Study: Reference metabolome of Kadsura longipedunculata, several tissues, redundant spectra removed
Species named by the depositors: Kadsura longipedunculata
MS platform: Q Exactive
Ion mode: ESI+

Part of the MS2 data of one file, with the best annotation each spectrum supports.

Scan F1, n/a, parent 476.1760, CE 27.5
261.0397 10 C13H9O6+
237.0392 10 C11H9O6+
219.0289 12 C11H7O5+
165.0548 71 C9H9O3+
163.0384 8 C9H7O3+
147.0441 100 C9H7O2+
145.0495 9 C6H9O4+
133.0496 40 C5H9O4+
127.0388 10 C6H7O3+
119.0493 19 C8H7O+
115.0393 39 C5H7O3+
97.0287 33 C5H5O2+
91.0547 8 C7H7+
87.0444 22 C4H7O2+
85.0289 39 C4H5O2+
73.0291 10 C3H5O2+
69.0342 32 C4H5O+
57.0343 11 C3H5O+
Identity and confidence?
Likely formula C20H26O12 ([M+NH4]+, ion C20H30NO12+). (p = 0.95).
Chance of each structure for C20H26O12 [M+NH4]+: p-Coumaric acid 4-[apiosyl-(1->2)-glucoside], O=C(O)C=Cc1ccc(OC2OC(CO)C(O)C(O)C2OC2OCC(O)(CO)C2O)cc1, p=12% | O=C(O)C=Cc1ccc(OC2OC(COC3OCC(O)(CO)C3O)C(O)C(O)C2O)cc1 (in silico), p=6% | O=C(C=Cc1ccc(O)cc1)OC1OC(COC2OCC(O)(CO)C2O)C(O)C(O)C1O (in silico), p=3% | O=C(O)C=Cc1ccccc1OC1OC(COC2OCC(O)(CO)C2O)C(O)C(O)C1O (in silico), p=3% | not listed, p=76%

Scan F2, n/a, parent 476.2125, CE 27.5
192.1098 10
191.1062 17 C12H15O2+
165.0910 46 C10H13O2+
152.0788 14
151.0755 43 C9H11O2+
150.0762 14 C5H12NO4+
137.0596 26 C8H9O2+
133.0496 100 C5H9O4+
124.0522 11 C7H8O2+•
115.0393 99 C5H7O3+
105.0703 12 C8H9+
97.0289 72 C5H5O2+
95.0860 12 C7H11+
87.0446 56 C4H7O2+
85.0290 80 C4H5O2+
81.0704 12 C6H9+
69.0343 89 C4H5O+
57.0344 24 C3H5O+
Best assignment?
Likely formula C21H30O11 ([M+NH4]+, ion C21H34NO11+). Class: Organooxygen compounds. (p = 0.95).
Chance of each structure for C21H30O11 [M+NH4]+: 2-Methoxy-4-allylphenyl 6-O-apio-furanosyl-glucopyranoside, C=CCc1ccc(OC2OC(COC3OCC(O)(CO)C3O)C(O)C(O)C2O)c(OC)c1, p=50% | Gein, C=CCc1ccc(OC2OC(COC3OCC(O)C(O)C3O)C(O)C(O)C2O)c(OC)c1, p=4% | not listed, p=46%

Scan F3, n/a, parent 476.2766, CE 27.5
335.2576 100 C21H35O3+
304.2631 25 C20H34NO+
261.2213 7 C18H29O+
121.1013 10 C9H13+
119.0858 8 C9H11+
109.1015 7 C8H13+
107.0857 11 C8H11+
105.0702 9 C8H9+
98.9846 10 H4O4P+
95.0860 20 C7H11+
93.0704 24 C7H9+
91.0547 13 C7H7+
81.0705 26 C6H9+
79.0548 20 C6H7+
69.0705 10 C5H9+
67.0550 34 C5H7+
62.0608 35 C2H8NO+
55.0551 11 C4H7+
What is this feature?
lysophosphatidylethanolamine; LPE 18:3; C23H42NO7P; [M+H]+.

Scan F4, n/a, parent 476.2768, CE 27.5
336.2603 3
335.2577 100 C21H35O3+
135.1167 3
133.1017 2
121.1013 5 C9H13+
119.0856 3
109.1014 7 C8H13+
107.0859 6 C8H11+
105.0702 5 C8H9+
95.0860 19 C7H11+
93.0704 17 C7H9+
91.0547 8 C7H7+
81.0705 26 C6H9+
79.0549 16 C6H7+
69.0706 8 C5H9+
67.0550 30 C5H7+
57.0343 6 C3H5O+
55.0551 8 C4H7+
Identity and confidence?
LPE 18:3, C23H42NO7P, [M+H]+; lysophosphatidylethanolamine by its class-specific fragments.

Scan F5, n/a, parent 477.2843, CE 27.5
477.2839 58 C27H41O7+ (precursor)
459.2730 100 C27H39O6+ loss of H2O
403.2488 33 C24H35O5+ loss of C3H6O2
385.2370 85 C24H33O4+ loss of C3H8O3
367.2260 42 C24H31O3+
125.0961 34 C8H13O+
121.0648 41 C8H9O+
107.0858 38 C8H11+
107.0496 37 C7H7O+
97.1016 47 C7H13+
93.0704 48 C7H9+
91.0547 61 C7H7+
83.0862 33 C6H11+
81.0705 57 C6H9+
81.0341 37 C5H5O+
79.0548 69 C6H7+
67.0549 66 C5H7+
55.0550 59 C4H7+
What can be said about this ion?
The ion is C27H41O7+. (p = 0.95)

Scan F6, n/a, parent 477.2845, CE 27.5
477.2822 100 C27H41O7+ (precursor)
459.2563 37
163.1116 34 C11H15O+
149.1326 28 C11H17+
135.1169 26 C10H15+
121.1012 27 C9H13+
107.0859 50 C8H11+
105.0702 35 C8H9+
95.0861 38 C7H11+
93.0704 84 C7H9+
91.0547 51 C7H7+
83.0860 28 C6H11+
83.0497 25 C5H7O+
81.0705 99 C6H9+
79.0549 73 C6H7+
69.0707 26 C5H9+
67.0550 86 C5H7+
55.0550 53 C4H7+
Best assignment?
The ion is C27H41O7+. (p = 0.97)

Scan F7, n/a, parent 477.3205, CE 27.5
441.2991 21 C28H41O4+ loss of 2 H2O
423.2901 9 C28H39O3+ loss of 3 H2O
207.1017 9 C12H15O3+
205.0860 8 C12H13O3+
167.0701 100 C9H11O3+
165.0546 12 C9H9O3+
151.0753 14 C9H11O2+
137.0598 8 C8H9O2+
123.1168 8 C9H15+
121.1014 8 C9H13+
109.1014 19 C8H13+
107.0859 12 C8H11+
95.0860 21 C7H11+
93.0703 15 C7H9+
81.0704 26 C6H9+
69.0706 10 C5H9+
67.0550 12 C5H7+
59.0499 10 C3H7O+
Identity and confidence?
The ion is C28H45O6+. (p = 0.99)

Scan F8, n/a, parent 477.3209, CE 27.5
431.3169 3
413.3051 5 C27H41O3+ loss of CH2O2 + H2O
205.1222 9 C13H17O2+
199.1117 3
191.1065 20 C12H15O2+
177.0908 5 C11H13O2+
175.1117 3
165.0911 3
151.0753 100 C9H11O2+
123.1169 5 C9H15+
123.0806 10 C8H11O+
109.1015 6 C8H13+
105.0702 3
95.0860 12 C7H11+
93.0703 4
81.0705 6 C6H9+
67.0550 6 C5H7+
55.0550 3
Which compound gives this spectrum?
The ion is C28H45O6+. Class: Prenol lipids. (p = 1.00)

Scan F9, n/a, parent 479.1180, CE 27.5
318.0687 2
317.0652 100 C16H13O7+
302.0417 12 C15H10O7+•
285.0391 5 C15H9O6+
274.0469 4
273.0398 2 C14H9O6+
257.0440 3 C14H9O5+
246.0524 2
229.0490 3 C13H9O4+
228.0415 1
153.0181 8 C7H5O4+
97.0288 4 C5H5O2+
93.0340 1
92.0262 1
91.0394 4
85.0290 5 C4H5O2+
73.0291 2
61.0292 7
What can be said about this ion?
Isorhamnetin-3-O-glucoside, C22H22O12, [M+H]+, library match (level 2). SMILES Oc1cc(O)cc2oc(-c3ccc(O)c(OC)c3)c(OC3OC(CO)C(O)C(O)C3O)c(=O)c12 Regioisomers cannot be ruled out by MS2. Belongs to Phenylpropanoids and polyketides > Flavonoids.

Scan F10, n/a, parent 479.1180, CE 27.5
318.0679 2
317.0652 100 C16H13O7+
302.0418 13 C15H10O7+•
285.0391 5 C15H9O6+
274.0473 4
257.0440 2 C14H9O5+
246.0527 2
229.0493 3 C13H9O4+
228.0415 2
153.0180 9 C7H5O4+
151.0753 2
137.0596 3
97.0288 3 C5H5O2+
91.0394 3
85.0289 6 C4H5O2+
73.0291 2
69.9334 2
61.0292 7
What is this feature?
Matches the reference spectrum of Isorhamnetin-3-O-glucoside. Formula C22H22O12, ion [M+H]+, structure COc1cc(-c2oc3cc(O)cc(O)c3c(=O)c2OC2OC(CO)C(O)C(O)C2O)ccc1O. Isomers are not excluded. Compound class: Phenylpropanoids and polyketides > Flavonoids.

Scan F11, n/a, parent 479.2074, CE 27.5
311.1280 11 C19H19O4+
297.1120 18 C18H17O4+
285.1115 8 C17H17O4+
265.0856 14 C17H13O3+
207.1015 10 C12H15O3+
195.1013 33 C11H15O3+
191.1062 8 C12H15O2+
189.0908 15 C12H13O2+
177.0911 10 C11H13O2+
161.0596 29 C10H9O2+
152.0787 12
151.0752 93 C9H11O2+
137.0596 100 C8H9O2+
123.0807 10 C8H11O+
122.0363 9
119.0493 9 C8H7O+
91.0547 20 C7H7+
79.0549 8 C6H7+
Which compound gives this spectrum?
The ion is C28H31O7+. (p = 0.93)

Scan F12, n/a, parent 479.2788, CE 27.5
479.2787 100 C30H39O5+ (precursor)
461.2683 87 C30H37O4+ loss of H2O
443.2579 32 C30H35O3+ loss of 2 H2O
253.1226 15 C17H17O2+
167.0704 58 C9H11O3+
145.1010 15 C11H13+
133.1011 15 C10H13+
121.1013 19 C9H13+
119.0858 18 C9H11+
107.0858 28 C8H11+
105.0701 22 C8H9+
95.0860 62 C7H11+
93.0703 44 C7H9+
91.0548 26 C7H7+
81.0705 43 C6H9+
79.0548 27 C6H7+
67.0549 38 C5H7+
55.0550 15 C4H7+
Identity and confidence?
The ion is C30H39O5+. (p = 0.95)

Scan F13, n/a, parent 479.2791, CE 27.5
479.2787 95 C30H39O5+ (precursor)
461.2675 64 C30H37O4+ loss of H2O
171.1168 37 C13H15+
157.1012 32 C12H13+
143.0854 32 C11H11+
133.1009 33 C10H13+
131.0857 38 C10H11+
121.1014 34 C9H13+
119.0856 50 C9H11+
107.0858 49 C8H11+
105.0702 52 C8H9+
95.0860 100 C7H11+
95.0496 30 C6H7O+
93.0703 79 C7H9+
91.0548 57 C7H7+
81.0705 71 C6H9+
79.0548 51 C6H7+
67.0549 75 C5H7+
Which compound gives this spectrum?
The ion is C30H39O5+. (p = 0.95)

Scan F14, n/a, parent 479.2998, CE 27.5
479.2991 87 C27H43O7+ (precursor)
211.1326 60 C12H19O3+
193.1222 58 C12H17O2+
149.1325 32 C11H17+
121.1013 28 C9H13+
107.0858 37 C8H11+
105.0702 37 C8H9+
95.0859 36 C7H11+
95.0495 41 C6H7O+
93.0703 74 C7H9+
91.0547 55 C7H7+
83.0861 28 C6H11+
81.0705 100 C6H9+
81.0341 44 C5H5O+
79.0548 58 C6H7+
69.0706 27 C5H9+
67.0549 76 C5H7+
55.0550 28 C4H7+
Best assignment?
The ion is C27H43O7+. (p = 0.93)

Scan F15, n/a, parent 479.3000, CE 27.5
479.3002 91 C27H43O7+ (precursor)
211.1326 50 C12H19O3+
193.1223 50 C12H17O2+
149.1325 29 C11H17+
107.0859 41 C8H11+
105.0702 35 C8H9+
95.0860 30 C7H11+
95.0496 30 C6H7O+
93.0704 75 C7H9+
91.0547 56 C7H7+
85.0290 26 C4H5O2+
83.0861 32 C6H11+
81.0705 100 C6H9+
81.0341 50 C5H5O+
79.0549 67 C6H7+
69.0706 25 C5H9+
67.0550 81 C5H7+
55.0551 32 C4H7+
What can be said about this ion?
The ion is C27H43O7+. (p = 0.93)

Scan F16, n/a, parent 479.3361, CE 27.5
462.3302 6
461.3260 100 C28H45O5+ loss of H2O
249.1121 9 C14H17O4+
237.1120 14 C13H17O4+
223.0961 12 C12H15O4+
209.0809 9 C11H13O4+
195.0651 22 C10H11O4+
189.0907 8 C12H13O2+
181.0493 11 C9H9O4+
95.0860 17 C7H11+
93.0703 9 C7H9+
91.0546 8 C7H7+
83.0861 6 C6H11+
81.0705 31 C6H9+
79.0548 11 C6H7+
69.0706 12 C5H9+
67.0549 16 C5H7+
55.0551 11 C4H7+
Best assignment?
The ion is C28H47O6+. (p = 0.97)

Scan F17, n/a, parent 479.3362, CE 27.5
443.3152 17 C28H43O4+ loss of 2 H2O
425.3050 7 C28H41O3+ loss of 3 H2O
375.2535 7 C23H35O4+
207.1017 8 C12H15O3+
167.0702 100 C9H11O3+
165.0545 10 C9H9O3+
151.0751 12 C9H11O2+
137.0598 6 C8H9O2+
135.1170 8 C10H15+
123.1168 7 C9H15+
109.1014 13 C8H13+
107.0859 8 C8H11+
95.0860 21 C7H11+
93.0703 15 C7H9+
81.0704 23 C6H9+
69.0707 9 C5H9+
67.0550 10 C5H7+
55.0550 6 C4H7+
Which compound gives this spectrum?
The ion is C28H47O6+. (p = 0.99)

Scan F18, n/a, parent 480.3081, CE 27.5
480.3082 24 C23H47NO7P+ (precursor)
463.2842 2
462.2978 8 C23H45NO6P+ loss of H2O
207.0648 2
184.0732 87 C5H15NO4P+
163.0388 2
124.9999 28 C2H6O4P+
121.1014 2
104.1073 100 C5H14NO+
98.9846 3
95.0859 2
93.0705 2
86.0970 47 C5H12N+
81.0703 2
71.0736 6
67.0551 2
60.0816 17 C3H10N+
55.0550 2
Annotation?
Lipid: LPC 15:1 (C23H46NO7P, [M+H]+).

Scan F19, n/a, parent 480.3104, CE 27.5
463.2844 100 C30H39O4+ loss of NH3
445.2742 85 C30H37O3+ loss of H2O + NH3
417.2810 40
323.2001 54 C22H27O2+
243.1382 63 C16H19O2+
229.1222 65 C15H17O2+
215.1437 42 C15H19O+
185.1322 54 C14H17+
159.1169 44 C12H15+
157.1008 39 C12H13+
145.1008 71 C11H13+
143.0856 43 C11H11+
133.1012 56 C10H13+
131.0855 57 C10H11+
107.0857 48 C8H11+
105.0703 55 C8H9+
95.0859 97 C7H11+
93.0704 65 C7H9+
Identity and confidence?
Ion formula probably C30H42NO4+. (p = 0.78)

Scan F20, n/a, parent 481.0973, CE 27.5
385.0548 4
361.0556 3
331.0437 4
329.0286 2
320.0470 2
319.0445 100 C15H11O8+
301.0344 2 C15H9O7+
273.0391 4 C14H9O6+
245.0444 5 C13H9O5+
217.0495 3 C12H9O4+
165.0183 3 C8H5O4+
153.0181 11 C7H5O4+
137.0234 2 C7H5O3+
111.0079 2 C5H3O3+
97.0288 3 C5H5O2+
91.0393 3 C3H7O3+
85.0289 7 C4H5O2+
61.0292 7 C2H5O2+
What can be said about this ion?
[M+H]+ of Myricetin-3-O-galactoside (C21H20O13); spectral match. O=c1c(OC2OC(CO)C(O)C(O)C2O)c(-c2cc(O)c(O)c(O)c2)oc2cc(O)cc(O)c12 Stereochemistry is not determined.

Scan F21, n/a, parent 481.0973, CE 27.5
385.0544 2
361.0549 2
331.0446 2
320.0464 3
319.0445 100 C15H11O8+
273.0392 6 C14H9O6+
245.0443 5 C13H9O5+
217.0492 4 C12H9O4+
165.0182 4 C8H5O4+
153.0181 13 C7H5O4+
137.0230 2 C7H5O3+
111.0079 2 C5H3O3+
97.0288 3 C5H5O2+
91.0393 3 C3H7O3+
85.0290 7 C4H5O2+
73.0290 2 C3H5O2+
69.0341 2 C4H5O+
61.0292 7 C2H5O2+
Best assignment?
[M+H]+ of Myricetin-3-O-galactoside (C21H20O13); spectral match. O=c1c(OC2OC(CO)C(O)C(O)C2O)c(-c2cc(O)c(O)c(O)c2)oc2cc(O)cc(O)c12 A positional isomer or stereoisomer could give the same spectrum.

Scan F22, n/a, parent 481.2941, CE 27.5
481.2931 76 C30H41O5+ (precursor)
463.2849 91 C30H39O4+ loss of H2O
445.2738 42 C30H37O3+ loss of 2 H2O
435.2889 34 C29H39O3+ loss of CH2O2
417.2788 31 C29H37O2+ loss of CH2O2 + H2O
171.1166 27 C13H15+
159.1168 39 C12H15+
157.1016 39 C12H13+
145.1012 43 C11H13+
143.0853 28 C11H11+
133.1015 39 C10H13+
119.0857 41 C9H11+
107.0857 26 C8H11+
105.0701 27 C8H9+
95.0860 100 C7H11+
93.0704 46 C7H9+
81.0705 40 C6H9+
67.0550 38 C5H7+
Which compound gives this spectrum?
The ion is C30H41O5+. (p = 1.00)

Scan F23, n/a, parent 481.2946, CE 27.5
481.2946 92 C30H41O5+ (precursor)
463.2831 72 C30H39O4+ loss of H2O
445.2715 38
421.2731 83 C28H37O3+ loss of C2H4O2
159.1168 42 C12H15+
145.1011 57 C11H13+
143.0857 36 C11H11+
133.1013 39 C10H13+
131.0855 55 C10H11+
119.0857 51 C9H11+
107.0859 55 C8H11+
105.0701 59 C8H9+
95.0860 100 C7H11+
93.0703 65 C7H9+
91.0547 40 C7H7+
81.0705 63 C6H9+
79.0548 41 C6H7+
67.0550 52 C5H7+
Which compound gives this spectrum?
The ion is C30H41O5+. (p = 1.00)

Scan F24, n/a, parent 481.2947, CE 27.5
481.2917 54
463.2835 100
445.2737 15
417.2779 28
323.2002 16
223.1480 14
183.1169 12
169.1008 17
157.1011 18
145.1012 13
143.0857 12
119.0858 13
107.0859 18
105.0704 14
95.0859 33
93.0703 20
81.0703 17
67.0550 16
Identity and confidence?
Unknown.

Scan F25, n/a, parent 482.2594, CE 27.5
285.1696 9 C15H25O5+
193.1218 5
153.1273 100 C10H17O+
135.1168 19 C10H15+
133.0495 26 C5H9O4+
115.0392 20 C5H7O3+
107.0856 8 C8H11+
97.0288 18 C5H5O2+
93.0703 10 C7H9+
87.0446 12 C4H7O2+
85.0290 13 C4H5O2+
81.0706 15 C6H9+
81.0340 5
79.0549 4 C6H7+
71.0499 13
69.9711 7
69.0342 15 C4H5O+
57.0343 5 C3H5O+
Best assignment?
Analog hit: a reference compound | CC(O)C=CC1C(C)CC(OC2OC(COC3OCC(O)(CO)C3O)C(O)C(O)C2O)CC1(C)C | [M+NH4]+ | delta -42.0470 | -C3H6. So [M+NH4]+ of C21H36O11. Treat the relationship as a lead only.

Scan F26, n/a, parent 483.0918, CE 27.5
483.0916 69 C24H19O11+ (precursor)
465.0814 15 C24H17O10+ loss of H2O
423.0708 21 C22H15O9+ loss of C2H4O2
373.0557 4
355.0443 6 C18H11O8+
347.0398 5 C16H11O9+
329.0657 5 C17H13O7+
329.0285 3
303.0496 100 C15H11O7+
257.0436 3
229.0496 5 C13H9O4+
181.0492 5 C9H9O4+
163.0390 6 C9H7O3+
153.0181 6 C7H5O4+
139.0389 30 C7H7O3+
137.0233 18 C7H5O3+
111.0443 15 C6H7O2+
93.0340 3
Which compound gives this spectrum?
The ion is C24H19O11+. (p = 1.00)

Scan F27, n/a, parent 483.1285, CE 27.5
483.1337 4 C25H23O10+ (precursor)
409.0907 3
319.0807 9 C16H15O7+
303.0857 13 C16H15O6+
257.0442 6
163.0388 94 C9H7O3+
147.0439 100 C9H7O2+
145.0283 12 C9H5O2+
135.0440 18 C8H7O2+
119.0493 26
117.0337 8 C8H5O+
107.0495 3
95.0496 4
91.0547 13
89.0390 8 C7H5+
79.0548 2
67.0550 2
65.0394 1
Annotation?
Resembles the [M+H-H2O]+ spectrum of 4-Caffeoyl-5-feruloylquinic acid (COc1cc(C=CC(=O)OC2CC(O)(C(=O)O)CC(O)C2OC(=O)C=Cc2ccc(O)c(O)c2)ccc1O, m/z 513.1391); the precursor differs by -CH2O. Ion formula C25H23O10+. The link is tentative.

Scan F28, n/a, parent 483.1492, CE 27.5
303.0850 22
285.0759 7 C16H13O5+
239.0696 7 C15H11O3+
219.0649 6 C12H11O4+
201.0542 7 C12H9O3+
163.0387 9 C9H7O3+
161.0601 6 C10H9O2+
159.0440 19 C10H7O2+
147.0439 100 C9H7O2+
133.0647 20 C9H9O+
131.0492 6 C9H7O+
119.0493 23 C8H7O+
107.0494 7 C7H7O+
105.0703 7 C8H9+
91.0547 13 C7H7+
85.0290 11 C4H5O2+
83.0497 9 C5H7O+
69.0342 8 C4H5O+
Which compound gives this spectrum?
Level 4: C22H26O12 | [M+H]+.

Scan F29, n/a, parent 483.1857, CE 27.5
291.1225 100 C16H19O5+
273.1122 19 C16H17O4+
259.0964 31 C15H15O4+
241.0857 20 C15H13O3+
215.0701 95 C13H11O3+
173.0234 56
163.0389 73 C9H7O3+
161.0232 28 C9H5O3+
159.0443 11 C10H7O2+
147.0442 15 C9H7O2+
97.0653 85 C6H9O+
95.0861 14 C7H11+
93.0705 15 C7H9+
91.0547 10 C7H7+
81.0706 17 C6H9+
79.0549 20 C6H7+
69.0707 30 C5H9+
67.0551 15 C5H7+
What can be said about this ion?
Likely formula C23H30O11 ([M+H]+, ion C23H31O11+). (p = 0.90)
